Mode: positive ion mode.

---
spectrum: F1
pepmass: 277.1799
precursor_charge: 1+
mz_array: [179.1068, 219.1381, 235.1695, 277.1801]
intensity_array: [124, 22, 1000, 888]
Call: The ion is C17H25O3+. RT 9.0 min.
Fragment ions: 277.1801 C17H25O3+ precursor | 235.1695 C15H23O2+ (C2H2O lost) | 179.1068 C11H15O2+ (C6H10O lost)

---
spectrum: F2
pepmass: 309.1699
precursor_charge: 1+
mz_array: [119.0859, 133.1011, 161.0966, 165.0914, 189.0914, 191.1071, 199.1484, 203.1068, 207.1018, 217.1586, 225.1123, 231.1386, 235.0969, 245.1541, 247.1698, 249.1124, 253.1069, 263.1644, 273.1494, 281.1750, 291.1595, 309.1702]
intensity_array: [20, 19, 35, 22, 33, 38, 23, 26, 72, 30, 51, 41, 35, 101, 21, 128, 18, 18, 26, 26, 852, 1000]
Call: Likely formula C17H24O5 ([M+H]+, ion C17H25O5+). RT 9.1 min.
Fragment ions: 309.1702 C17H25O5+ precursor | 291.1595 C17H23O4+ (H2O lost) | 249.1124 C14H17O4+ (C3H8O lost) | 245.1541 C16H21O2+ (CH2O2 + H2O lost) | 235.0969 C13H15O4+ (C4H10O lost) | 231.1386 C15H19O2+ (C2H6O3 lost) | 225.1123 C12H17O4+ (C5H8O lost) | 207.1018 C12H15O3+ | 191.1071 C12H15O2+ | 161.0966 C11H13O+

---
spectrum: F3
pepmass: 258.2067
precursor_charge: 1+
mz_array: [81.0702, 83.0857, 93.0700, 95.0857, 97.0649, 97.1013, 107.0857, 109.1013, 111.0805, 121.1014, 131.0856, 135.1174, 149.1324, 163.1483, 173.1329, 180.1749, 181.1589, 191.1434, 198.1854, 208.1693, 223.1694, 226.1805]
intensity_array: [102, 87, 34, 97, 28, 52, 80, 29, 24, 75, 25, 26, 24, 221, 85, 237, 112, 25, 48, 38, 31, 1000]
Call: The ion is C14H28NO3+. Likely class: Fatty Acyls. RT 9.1 min.
Fragment ions: 226.1805 C13H24NO2+ (CH4O lost) | 198.1854 C12H24NO+ (C2H4O2 lost) | 181.1589 C12H21O+ (C2H7NO2 lost) | 180.1749 C12H22N+ (C2H6O3 lost) | 173.1329 C13H17+ (CH11NO3 lost) | 163.1483 C12H19+ (C2H9NO3 lost) | 121.1014 C9H13+ | 107.0857 C8H11+ | 97.1013 C7H13+ | 95.0857 C7H11+ | 83.0857 C6H11+ | 81.0702 C6H9+

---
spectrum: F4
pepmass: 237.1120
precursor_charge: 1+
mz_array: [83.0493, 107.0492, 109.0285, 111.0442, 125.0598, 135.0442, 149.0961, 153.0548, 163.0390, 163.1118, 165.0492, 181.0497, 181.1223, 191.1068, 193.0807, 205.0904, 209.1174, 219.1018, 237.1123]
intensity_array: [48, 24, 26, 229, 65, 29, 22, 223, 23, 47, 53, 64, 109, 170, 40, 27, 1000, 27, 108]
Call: The ion is C13H17O4+. RT 9.2 min.
Fragment ions: 237.1123 C13H17O4+ precursor | 209.1174 C12H17O3+ (CO lost) | 191.1068 C12H15O2+ (CH2O2 lost) | 181.1223 C11H17O2+ (C2O2 lost) | 181.0497 C9H9O4+ (C4H8 lost) | 163.1118 C11H15O+ (C2H2O3 lost) | 153.0548 C8H9O3+ (C5H8O lost) | 125.0598 C7H9O2+ | 111.0442 C6H7O2+ | 83.0493 C5H7O+

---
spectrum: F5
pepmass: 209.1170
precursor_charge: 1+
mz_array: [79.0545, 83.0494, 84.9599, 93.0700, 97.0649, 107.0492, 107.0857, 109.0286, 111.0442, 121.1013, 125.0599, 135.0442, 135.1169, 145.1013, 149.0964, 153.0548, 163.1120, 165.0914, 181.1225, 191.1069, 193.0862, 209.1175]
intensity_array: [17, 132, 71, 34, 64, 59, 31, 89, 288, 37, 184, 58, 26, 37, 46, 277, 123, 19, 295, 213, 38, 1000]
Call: The ion is C12H17O3+. Co-elutes with F4, which gives this ion as a fragment: possibly formed in the source. RT 9.2 min.
Fragment ions: 209.1175 C12H17O3+ precursor | 193.0862 C11H13O3+ (CH4 lost) | 191.1069 C12H15O2+ (H2O lost) | 181.1225 C11H17O2+ (CO lost) | 165.0914 C10H13O2+ (C2H4O lost) | 163.1120 C11H15O+ (CH2O2 lost) | 153.0548 C8H9O3+ (C4H8 lost) | 149.0964 C10H13O+ (C2H4O2 lost) | 145.1013 C11H13+ (CH2O2 + H2O lost) | 135.1169 C10H15+ (C2H2O3 lost) | 135.0442 C8H7O2+ (C4H10O lost) | 125.0599 C7H9O2+ (C5H8O lost) | 121.1013 C9H13+ (C3H4O3 lost) | 111.0442 C6H7O2+ (C6H10O lost) | 109.0286 C6H5O2+ | 107.0857 C8H11+ | 107.0492 C7H7O+ | 97.0649 C6H9O+ | 93.0700 C7H9+ | 83.0494 C5H7O+ | 79.0545 C6H7+

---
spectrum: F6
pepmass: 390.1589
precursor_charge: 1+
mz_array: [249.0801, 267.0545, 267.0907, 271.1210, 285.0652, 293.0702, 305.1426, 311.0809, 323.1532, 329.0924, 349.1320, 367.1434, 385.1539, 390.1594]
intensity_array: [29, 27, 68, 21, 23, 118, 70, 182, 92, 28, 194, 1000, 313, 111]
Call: No confident match or formula. RT 9.2 min.

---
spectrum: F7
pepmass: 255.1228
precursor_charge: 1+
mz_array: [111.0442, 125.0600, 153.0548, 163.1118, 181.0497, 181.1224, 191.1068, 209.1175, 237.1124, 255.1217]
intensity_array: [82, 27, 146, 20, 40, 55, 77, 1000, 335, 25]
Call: The ion is C13H19O5+. RT 9.3 min.
Fragment ions: 255.1217 C13H19O5+ precursor | 237.1124 C13H17O4+ (H2O lost) | 209.1175 C12H17O3+ (CH2O2 lost) | 191.1068 C12H15O2+ (CH2O2 + H2O lost) | 181.1224 C11H17O2+ (C2H2O3 lost) | 181.0497 C9H9O4+ (C4H10O lost) | 153.0548 C8H9O3+ | 111.0442 C6H7O2+

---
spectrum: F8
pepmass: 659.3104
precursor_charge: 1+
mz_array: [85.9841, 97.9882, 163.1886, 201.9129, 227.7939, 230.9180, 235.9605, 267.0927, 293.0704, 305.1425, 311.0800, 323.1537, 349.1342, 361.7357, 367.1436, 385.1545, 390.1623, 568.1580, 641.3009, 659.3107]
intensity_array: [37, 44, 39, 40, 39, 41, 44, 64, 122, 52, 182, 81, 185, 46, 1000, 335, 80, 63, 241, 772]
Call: Unassigned. RT 9.3 min.

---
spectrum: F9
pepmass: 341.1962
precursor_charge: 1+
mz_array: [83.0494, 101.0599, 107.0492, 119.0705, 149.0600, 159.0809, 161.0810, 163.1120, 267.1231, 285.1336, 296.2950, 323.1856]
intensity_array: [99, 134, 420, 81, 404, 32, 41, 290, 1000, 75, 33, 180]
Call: The ion is C18H29O6+. Likely class: Benzene and substituted derivatives. RT 9.3 min.
Fragment ions: 323.1856 C18H27O5+ (H2O lost) | 285.1336 C14H21O6+ (C4H8 lost) | 267.1231 C14H19O5+ (C4H10O lost) | 163.1120 C11H15O+ | 161.0810 C7H13O4+ | 149.0600 C9H9O2+ | 119.0705 C5H11O3+ | 107.0492 C7H7O+ | 101.0599 C5H9O2+ | 83.0494 C5H7O+

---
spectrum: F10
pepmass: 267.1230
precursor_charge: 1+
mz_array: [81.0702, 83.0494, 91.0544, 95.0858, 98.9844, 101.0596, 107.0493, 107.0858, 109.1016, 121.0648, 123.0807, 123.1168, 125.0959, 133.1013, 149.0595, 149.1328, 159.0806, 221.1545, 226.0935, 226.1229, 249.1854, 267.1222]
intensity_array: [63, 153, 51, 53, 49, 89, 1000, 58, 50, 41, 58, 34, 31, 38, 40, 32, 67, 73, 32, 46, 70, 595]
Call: The ion is C14H19O5+. RT 9.3 min.
Fragment ions: 267.1222 C14H19O5+ precursor | 159.0806 C11H11O+ | 149.0595 C9H9O2+ | 123.0807 C8H11O+ | 121.0648 C8H9O+ | 109.1016 C8H13+ | 107.0858 C8H11+ | 107.0493 C7H7O+ | 101.0596 C5H9O2+ | 95.0858 C7H11+ | 91.0544 C7H7+ | 83.0494 C5H7O+ | 81.0702 C6H9+

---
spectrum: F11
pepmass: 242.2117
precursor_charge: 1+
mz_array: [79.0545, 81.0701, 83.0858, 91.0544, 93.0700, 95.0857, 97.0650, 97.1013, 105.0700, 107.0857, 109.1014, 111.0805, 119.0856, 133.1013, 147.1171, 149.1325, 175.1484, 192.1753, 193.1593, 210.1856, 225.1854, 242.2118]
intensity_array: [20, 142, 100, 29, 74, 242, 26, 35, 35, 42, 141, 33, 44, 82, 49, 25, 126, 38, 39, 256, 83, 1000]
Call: The ion is C14H28NO2+. RT 9.4 min.
Fragment ions: 242.2118 C14H28NO2+ precursor | 225.1854 C14H25O2+ (NH3 lost) | 210.1856 C13H24NO+ (CH4O lost) | 193.1593 C13H21O+ (CH7NO lost) | 192.1753 C13H22N+ (CH6O2 lost) | 175.1484 C13H19+ (CH9NO2 lost) | 149.1325 C11H17+ (C3H11NO2 lost) | 147.1171 C11H15+ (C3H13NO2 lost) | 133.1013 C10H13+ | 119.0856 C9H11+ | 111.0805 C7H11O+ | 109.1014 C8H13+ | 107.0857 C8H11+ | 105.0700 C8H9+ | 97.1013 C7H13+ | 97.0650 C6H9O+ | 95.0857 C7H11+ | 93.0700 C7H9+ | 91.0544 C7H7+ | 83.0858 C6H11+ | 81.0701 C6H9+ | 79.0545 C6H7+

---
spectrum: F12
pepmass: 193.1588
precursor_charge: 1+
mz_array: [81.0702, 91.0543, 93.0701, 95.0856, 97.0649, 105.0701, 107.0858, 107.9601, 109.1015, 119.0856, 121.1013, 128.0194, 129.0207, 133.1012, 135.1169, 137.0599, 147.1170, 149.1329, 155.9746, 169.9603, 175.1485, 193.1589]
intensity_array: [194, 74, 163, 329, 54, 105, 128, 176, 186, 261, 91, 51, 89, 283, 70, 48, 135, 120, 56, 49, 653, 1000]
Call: The ion is C13H21O+. May be an in-source fragment. RT 9.4 min.
Fragment ions: 193.1589 C13H21O+ precursor | 175.1485 C13H19+ (H2O lost) | 149.1329 C11H17+ (C2H4O lost) | 147.1170 C11H15+ (C2H6O lost) | 135.1169 C10H15+ (C3H6O lost) | 133.1012 C10H13+ (C3H8O lost) | 121.1013 C9H13+ (C4H8O lost) | 119.0856 C9H11+ (C4H10O lost) | 109.1015 C8H13+ (C5H8O lost) | 107.0858 C8H11+ (C5H10O lost) | 105.0701 C8H9+ (C5H12O lost) | 97.0649 C6H9O+ (C7H12 lost) | 95.0856 C7H11+ (C6H10O lost) | 93.0701 C7H9+ | 91.0543 C7H7+ | 81.0702 C6H9+

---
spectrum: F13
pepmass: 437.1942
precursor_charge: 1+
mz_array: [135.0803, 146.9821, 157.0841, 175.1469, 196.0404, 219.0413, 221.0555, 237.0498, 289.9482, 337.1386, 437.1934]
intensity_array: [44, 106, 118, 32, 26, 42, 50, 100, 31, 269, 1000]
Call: Unknown. RT 9.4 min.

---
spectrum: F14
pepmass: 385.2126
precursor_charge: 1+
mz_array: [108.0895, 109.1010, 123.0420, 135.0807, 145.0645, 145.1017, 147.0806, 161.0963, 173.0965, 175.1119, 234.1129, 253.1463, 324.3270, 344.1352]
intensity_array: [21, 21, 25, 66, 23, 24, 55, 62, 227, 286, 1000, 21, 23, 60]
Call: Tentative composition C22H29N2O4+. RT 9.5 min.
Fragment ions: 234.1129 C13H16NO3+ | 175.1119 C12H15O+ | 173.0965 C12H13O+ | 161.0963 C11H13O+ | 147.0806 C10H11O+ | 135.0807 C9H11O+

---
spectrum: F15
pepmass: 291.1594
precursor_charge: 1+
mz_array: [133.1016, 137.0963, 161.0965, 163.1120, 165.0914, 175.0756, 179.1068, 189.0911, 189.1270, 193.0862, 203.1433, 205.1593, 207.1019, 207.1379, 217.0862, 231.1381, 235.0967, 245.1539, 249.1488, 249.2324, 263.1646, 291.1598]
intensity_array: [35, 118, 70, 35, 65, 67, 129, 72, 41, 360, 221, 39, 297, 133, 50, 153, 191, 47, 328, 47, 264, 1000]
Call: The ion is C17H23O4+. RT 9.5 min.
Fragment ions: 291.1598 C17H23O4+ precursor | 263.1646 C16H23O3+ (CO lost) | 249.1488 C15H21O3+ (C2H2O lost) | 245.1539 C16H21O2+ (CH2O2 lost) | 235.0967 C13H15O4+ (C4H8 lost) | 231.1381 C15H19O2+ (C2H4O2 lost) | 217.0862 C13H13O3+ (C4H10O lost) | 207.1379 C13H19O2+ (C4H4O2 lost) | 207.1019 C12H15O3+ (C5H8O lost) | 205.1593 C14H21O+ (C3H2O3 lost) | 203.1433 C14H19O+ (C3H4O3 lost) | 193.0862 C11H13O3+ (C6H10O lost) | 189.1270 C13H17O+ | 189.0911 C12H13O2+ | 179.1068 C11H15O2+ | 175.0756 C11H11O2+ | 165.0914 C10H13O2+ | 163.1120 C11H15O+ | 161.0965 C11H13O+ | 137.0963 C9H13O+ | 133.1016 C10H13+

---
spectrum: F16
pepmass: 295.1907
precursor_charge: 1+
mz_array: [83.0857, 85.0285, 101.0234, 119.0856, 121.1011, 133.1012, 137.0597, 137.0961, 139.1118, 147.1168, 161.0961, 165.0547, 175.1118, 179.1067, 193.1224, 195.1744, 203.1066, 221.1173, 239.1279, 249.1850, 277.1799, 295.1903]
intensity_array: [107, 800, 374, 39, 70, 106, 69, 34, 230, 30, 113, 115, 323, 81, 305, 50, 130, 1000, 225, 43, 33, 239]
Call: Likely formula C17H26O4 ([M+H]+, ion C17H27O4+). RT 9.6 min.
Fragment ions: 295.1903 C17H27O4+ precursor | 249.1850 C16H25O2+ (CH2O2 lost) | 239.1279 C13H19O4+ (C4H8 lost) | 221.1173 C13H17O3+ (C4H10O lost) | 195.1744 C13H23O+ | 193.1224 C12H17O2+ | 179.1067 C11H15O2+ | 175.1118 C12H15O+ | 165.0547 C9H9O3+ | 161.0961 C11H13O+ | 139.1118 C9H15O+ | 137.0597 C8H9O2+ | 133.1012 C10H13+ | 121.1011 C9H13+ | 101.0234 C4H5O3+ | 85.0285 C4H5O2+ | 83.0857 C6H11+

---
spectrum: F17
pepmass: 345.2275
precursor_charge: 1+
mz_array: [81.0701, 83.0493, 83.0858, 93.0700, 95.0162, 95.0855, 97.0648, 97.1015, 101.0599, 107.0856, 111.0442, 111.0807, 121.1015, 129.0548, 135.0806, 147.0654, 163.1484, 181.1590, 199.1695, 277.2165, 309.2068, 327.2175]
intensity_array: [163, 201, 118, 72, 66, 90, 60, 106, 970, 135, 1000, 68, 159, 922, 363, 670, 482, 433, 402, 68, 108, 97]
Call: Likely formula C18H32O6 ([M+H]+, ion C18H33O6+). RT 9.6 min.
Fragment ions: 327.2175 C18H31O5+ (H2O lost) | 309.2068 C18H29O4+ (2 H2O lost) | 199.1695 C12H23O2+ | 181.1590 C12H21O+ | 163.1484 C12H19+ | 147.0654 C6H11O4+ | 135.0806 C9H11O+ | 129.0548 C6H9O3+ | 121.1015 C9H13+ | 111.0807 C7H11O+ | 111.0442 C6H7O2+ | 107.0856 C8H11+ | 101.0599 C5H9O2+ | 97.1015 C7H13+ | 97.0648 C6H9O+ | 95.0855 C7H11+ | 93.0700 C7H9+ | 83.0858 C6H11+ | 83.0493 C5H7O+ | 81.0701 C6H9+
Structure candidates for C18H32O6 [M+H]+, most likely first: O=C(O)CCCCCCCCCCCOC(=O)CCCCC(=O)O (in silico) 0.12 | none of these 0.88

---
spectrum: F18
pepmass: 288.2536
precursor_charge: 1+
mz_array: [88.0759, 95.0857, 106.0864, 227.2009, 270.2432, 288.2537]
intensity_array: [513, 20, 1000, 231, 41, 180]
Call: [M+H]+ of C16H33NO3: Lauryl diethanolamide, CCCCCCCCCCCC(=O)N(CCO)CCO, or an isomer much like it. Likely class: Fatty Acyls. RT 9.7 min.
Fragment ions: 288.2537 C16H34NO3+ precursor | 270.2432 C16H32NO2+ (H2O lost) | 227.2009 C14H27O2+ (C2H7NO lost) | 106.0864 C4H12NO2+ | 88.0759 C4H10NO+
Structure candidates for C16H33NO3 [M+H]+, most likely first: Lauryl diethanolamide, CCCCCCCCCCCC(=O)N(CCO)CCO 0.16 | none of these 0.84

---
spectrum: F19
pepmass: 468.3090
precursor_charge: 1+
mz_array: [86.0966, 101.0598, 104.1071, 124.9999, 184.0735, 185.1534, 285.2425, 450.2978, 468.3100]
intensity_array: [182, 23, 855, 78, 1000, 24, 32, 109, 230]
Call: Lipid: LPC 14:0 (C22H46NO7P, [M+H]+). RT 9.7 min.
Fragment ions: 468.3100 C22H47NO7P+ precursor | 450.2978 C22H45NO6P+ (H2O lost) | 184.0735 C5H15NO4P+ | 124.9999 C2H6O4P+ | 104.1071 C5H14NO+ | 86.0966 C5H12N+

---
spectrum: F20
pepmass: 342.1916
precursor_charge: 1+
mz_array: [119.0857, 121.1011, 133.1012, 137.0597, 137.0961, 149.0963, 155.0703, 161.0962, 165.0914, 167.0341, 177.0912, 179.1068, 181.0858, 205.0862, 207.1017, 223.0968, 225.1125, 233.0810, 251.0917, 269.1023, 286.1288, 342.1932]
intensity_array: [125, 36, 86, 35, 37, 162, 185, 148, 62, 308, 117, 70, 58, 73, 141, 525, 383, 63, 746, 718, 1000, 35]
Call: The ion is C17H28NO6+. RT 9.7 min.
Fragment ions: 342.1932 C17H28NO6+ precursor | 286.1288 C13H20NO6+ (C4H8 lost) | 269.1023 C13H17O6+ (C4H11N lost) | 225.1125 C12H17O4+ | 223.0968 C12H15O4+ | 207.1017 C12H15O3+ | 181.0858 C10H13O3+ | 179.1068 C11H15O2+ | 177.0912 C11H13O2+ | 167.0341 C8H7O4+ | 165.0914 C10H13O2+ | 161.0962 C11H13O+ | 155.0703 C8H11O3+ | 149.0963 C10H13O+ | 133.1012 C10H13+ | 119.0857 C9H11+

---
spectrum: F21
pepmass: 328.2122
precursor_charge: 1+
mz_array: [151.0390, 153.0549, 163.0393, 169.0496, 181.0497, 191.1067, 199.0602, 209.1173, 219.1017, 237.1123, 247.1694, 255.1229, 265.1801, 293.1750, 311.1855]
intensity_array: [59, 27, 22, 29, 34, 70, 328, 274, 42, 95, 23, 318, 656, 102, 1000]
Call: Likely formula C17H26O5 ([M+NH4]+, ion C17H30NO5+). RT 9.8 min.
Fragment ions: 311.1855 C17H27O5+ (NH3 lost) | 293.1750 C17H25O4+ (H2O + NH3 lost) | 265.1801 C16H25O3+ (CH5NO2 lost) | 255.1229 C13H19O5+ (C4H11N lost) | 209.1173 C12H17O3+ | 199.0602 C9H11O5+ | 151.0390 C8H7O3+

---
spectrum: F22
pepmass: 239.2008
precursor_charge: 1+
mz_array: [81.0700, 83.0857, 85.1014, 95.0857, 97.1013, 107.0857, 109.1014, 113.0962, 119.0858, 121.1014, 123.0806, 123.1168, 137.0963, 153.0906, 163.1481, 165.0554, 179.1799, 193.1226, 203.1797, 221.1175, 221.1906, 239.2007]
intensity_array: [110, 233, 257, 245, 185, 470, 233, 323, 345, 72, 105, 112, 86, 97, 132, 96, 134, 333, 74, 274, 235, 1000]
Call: The ion is C15H27O2+. RT 9.8 min.
Fragment ions: 239.2007 C15H27O2+ precursor | 221.1906 C15H25O+ (H2O lost) | 203.1797 C15H23+ (2 H2O lost) | 179.1799 C13H23+ (C2H4O2 lost) | 163.1481 C12H19+ (C3H8O2 lost) | 153.0906 C9H13O2+ (C6H14 lost) | 137.0963 C9H13O+ | 123.1168 C9H15+ | 123.0806 C8H11O+ | 121.1014 C9H13+ | 119.0858 C9H11+ | 113.0962 C7H13O+ | 109.1014 C8H13+ | 107.0857 C8H11+ | 97.1013 C7H13+ | 95.0857 C7H11+ | 85.1014 C6H13+ | 83.0857 C6H11+ | 81.0700 C6H9+

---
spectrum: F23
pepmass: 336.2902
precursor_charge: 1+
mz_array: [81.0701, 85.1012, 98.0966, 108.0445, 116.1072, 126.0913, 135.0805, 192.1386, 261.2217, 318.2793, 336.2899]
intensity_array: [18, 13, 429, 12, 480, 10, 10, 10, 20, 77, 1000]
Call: Likely formula C21H37NO2 ([M+H]+, ion C21H38NO2+). RT 9.9 min.
Fragment ions: 336.2899 C21H38NO2+ precursor | 318.2793 C21H36NO+ (H2O lost) | 261.2217 C18H29O+ (C3H9NO lost) | 116.1072 C6H14NO+ | 98.0966 C6H12N+

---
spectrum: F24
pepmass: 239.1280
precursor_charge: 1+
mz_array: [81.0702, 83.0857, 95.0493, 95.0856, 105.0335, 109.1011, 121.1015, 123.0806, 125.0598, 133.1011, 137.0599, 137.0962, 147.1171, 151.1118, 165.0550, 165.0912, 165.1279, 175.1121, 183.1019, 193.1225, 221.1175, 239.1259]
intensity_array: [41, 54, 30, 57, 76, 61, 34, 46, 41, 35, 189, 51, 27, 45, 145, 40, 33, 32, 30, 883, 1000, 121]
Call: Likely formula C13H18O4 ([M+H]+, ion C13H19O4+). RT 9.9 min.
Fragment ions: 239.1259 C13H19O4+ precursor | 221.1175 C13H17O3+ (H2O lost) | 193.1225 C12H17O2+ (CH2O2 lost) | 165.0912 C10H13O2+ (C3H6O2 lost) | 165.0550 C9H9O3+ (C4H10O lost) | 151.1118 C10H15O+ (C3H4O3 lost) | 137.0962 C9H13O+ | 137.0599 C8H9O2+ | 125.0598 C7H9O2+ | 123.0806 C8H11O+ | 109.1011 C8H13+ | 105.0335 C7H5O+ | 95.0856 C7H11+ | 83.0857 C6H11+ | 81.0702 C6H9+

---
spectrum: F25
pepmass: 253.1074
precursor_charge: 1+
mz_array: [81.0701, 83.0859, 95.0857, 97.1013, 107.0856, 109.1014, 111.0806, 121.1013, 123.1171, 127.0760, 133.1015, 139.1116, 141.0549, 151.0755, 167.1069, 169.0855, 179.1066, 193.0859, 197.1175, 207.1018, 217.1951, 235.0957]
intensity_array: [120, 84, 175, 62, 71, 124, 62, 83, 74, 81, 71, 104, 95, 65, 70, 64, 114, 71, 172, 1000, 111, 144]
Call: The ion is C13H17O5+. RT 10.0 min.
Fragment ions: 207.1018 C12H15O3+ (CH2O2 lost) | 197.1175 C11H17O3+ (C2O2 lost) | 193.0859 C11H13O3+ (C2H4O2 lost) | 179.1066 C11H15O2+ (C2H2O3 lost) | 169.0855 C9H13O3+ (C4H4O2 lost) | 167.1069 C10H15O2+ (C3H2O3 lost) | 151.0755 C9H11O2+ | 141.0549 C7H9O3+ | 139.1116 C9H15O+ | 133.1015 C10H13+ | 127.0760 C7H11O2+ | 123.1171 C9H15+ | 121.1013 C9H13+ | 111.0806 C7H11O+ | 109.1014 C8H13+ | 107.0856 C8H11+ | 97.1013 C7H13+ | 95.0857 C7H11+ | 83.0859 C6H11+ | 81.0701 C6H9+

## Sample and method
Mass spectrometer: Q Exactive
Sample metadata: run type: blank
Title: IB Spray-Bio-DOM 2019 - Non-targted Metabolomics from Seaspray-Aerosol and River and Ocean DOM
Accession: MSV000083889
